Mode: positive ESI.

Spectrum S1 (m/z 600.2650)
strong (>30%): 249.112 [C14H17O4+]
medium (5-30%): 267.122 [C14H19O5+] 265.108 [C14H17O5+] 250.116 251.122 219.100 [C13H15O3+] 299.145 [C22H19O+] 269.167 442.143 367.169 389.114 554.200 316.173 [C15H26NO6+] 268.119 [C13H18NO5+] 184.069 183.062 268.150 181.050 [C9H9O4+] 293.073 [C7H17O12+] 325.194 [C25H25+] 337.110 [C13H21O10+] 598.373 158.071 201.096 401.226 205.088 211.071 543.623
Call: [M+NH4]+ of C28H38O13: Lyoniresinol 9'-glucoside, COc1cc(C2c3c(cc(OC)c(O)c3OC)CC(CO)C2COC2OC(CO)C(O)C(O)C2O)cc(OC)c1O, or an isomer much like it. Confidence 0.96. Retention time: 2.8 min.
Candidates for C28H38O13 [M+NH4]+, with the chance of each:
- Lyoniresinol 9'-glucoside, COc1cc(C2c3c(cc(OC)c(O)c3OC)CC(CO)C2COC2OC(CO)C(O)C(O)C2O)cc(OC)c1O: 0.45
- Lyoniresinol 9-glucoside, COc1cc(C2c3c(cc(OC)c(O)c3OC)CC(COC3OC(CO)C(O)C(O)C3O)C2CO)cc(OC)c1O: 0.08
- none of these: 0.47

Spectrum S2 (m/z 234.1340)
strong (>30%): 217.106 [C10H17O5+ (NH3 lost)] 173.083 155.069 [C8H11O3+ (C2H9NO2 lost)]
medium (5-30%): 227.063 101.058 [C5H9O2+ (C5H11NO3 lost)] 107.073 [C7H9N+•] 127.074 217.148 218.112 159.065 [C7H11O4+ (C3H9NO lost)] 199.101 234.134 [C10H20NO5+ (precursor)] 213.060 211.091 216.132 89.061 [C4H9O2+ (C6H11NO3 lost)] 215.134 205.069 176.111 201.109 95.896
weak (<5%): 217.238 111.044
Call: The ion is C10H20NO5+. Confidence 0.92. Retention time: 2.9 min.

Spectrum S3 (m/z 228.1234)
strong (>30%): 149.060 [C9H9O2+ (C2H9NO2 lost)] 211.095
medium (5-30%): 150.063 105.033 [C7H5O+ (C4H13NO3 lost)] 81.069 [C6H9+ (C5H9NO4 lost)] 173.101 152.159 163.033 209.155 171.025 108.052 131.089 111.115 111.082 194.120 219.073 133.098 151.067 213.051 124.120 177.054 106.034 127.110 182.121 155.106 [C9H15O2+ (C2H3NO2 lost)] 116.107 [C6H14NO+ (C5H4O3 lost)] 114.122 210.125
Call: The ion is C11H18NO4+. Confidence 0.96. Retention time: 3.3 min.

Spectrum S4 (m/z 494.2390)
strong (>30%): 315.159 [C19H23O4+ (C6H13NO5 lost)] 133.066 297.148 [C19H21O3+ (C6H15NO6 lost)] 107.049 [C7H7O+] 151.040 [C8H7O3+] 223.078 295.132 279.138 177.087 237.092 [C16H13O2+] 283.150
medium (5-30%): 169.051 [C11H7NO+•] 195.104 [C14H13N+•] 165.092 [C10H13O2+] 169.086 [C9H13O3+] 343.097 484.157 265.102 [C21H13+] 314.137 [C18H20NO4+ (C7H16O5 lost)] 181.047 235.068 108.056 [C7H8O+•] 456.151 108.866 152.044 191.109 295.081 [C14H15O7+ (C11H21NO2 lost)] 342.158 [C24H22O2+•]
Call: The ion is C25H36NO9+. Confidence 0.95. Retention time: 3.3 min.

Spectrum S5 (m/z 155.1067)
strong (>30%): 155.107 [C9H15O2+ (precursor)] 109.100 [C8H13+ (CH2O2 lost)] 137.095 [C9H13O+ (H2O lost)] 138.100 95.085 [C7H11+ (C2H4O2 lost)] 119.085 [C9H11+ (2 H2O lost)]
medium (5-30%): 85.029 [C4H5O2+ (C5H10 lost)] 109.073 93.081 109.121 81.071 [C6H9+ (C3H6O2 lost)] 111.092 91.055 [C7H7+ (C2H8O2 lost)] 96.091 78.910 101.058 [C5H9O2+ (C4H6 lost)] 113.060 [C6H9O2+ (C3H6 lost)] 110.112 93.067 107.083 131.969 86.944
Call: The ion is C9H15O2+. Confidence 1.00. Retention time: 3.7 min.
Candidates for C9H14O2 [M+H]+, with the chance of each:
- Octahydrocoumarin, trans-(-)-, O=C1CCC2CCCCC2O1: 0.29
- 3a-methyl-3,4,5,6,7,7a-hexahydro-1-benzofuran-2-one, CC12CCCCC1OC(=O)C2: 0.06
- 5-[(2S)-pent-4-en-2-yl]oxolan-2-one, C=CCC(C)C1CCC(=O)O1: 0.03
- Godecke, O=C1CC2(CCCCC2)CO1: 0.03
- none of these: 0.59

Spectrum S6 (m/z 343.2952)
strong (>30%): 240.233 [C15H30NO+ (C4H9NO2 lost)] 343.298 [C19H39N2O3+ (precursor)]
medium (5-30%): 241.235 283.083 95.086 [C7H11+] 247.105 125.096 [C8H13O+] 177.068 242.231 249.225 297.103 334.662 99.078 203.059 97.104 84.053 163.078 306.114
weak (<5%): 165.163 [C12H21+ (C7H18N2O3 lost)] 219.171 [C10H23N2O3+ (C9H16 lost)] 299.114 141.090 [C8H13O2+] 273.193 309.207 303.905 144.110 235.211 258.023
Call: The ion is C19H39N2O3+. Confidence 0.98. Retention time: 4.8 min.

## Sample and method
Study organism: Homo sapiens
Mass spectrometer: maXis
Preparation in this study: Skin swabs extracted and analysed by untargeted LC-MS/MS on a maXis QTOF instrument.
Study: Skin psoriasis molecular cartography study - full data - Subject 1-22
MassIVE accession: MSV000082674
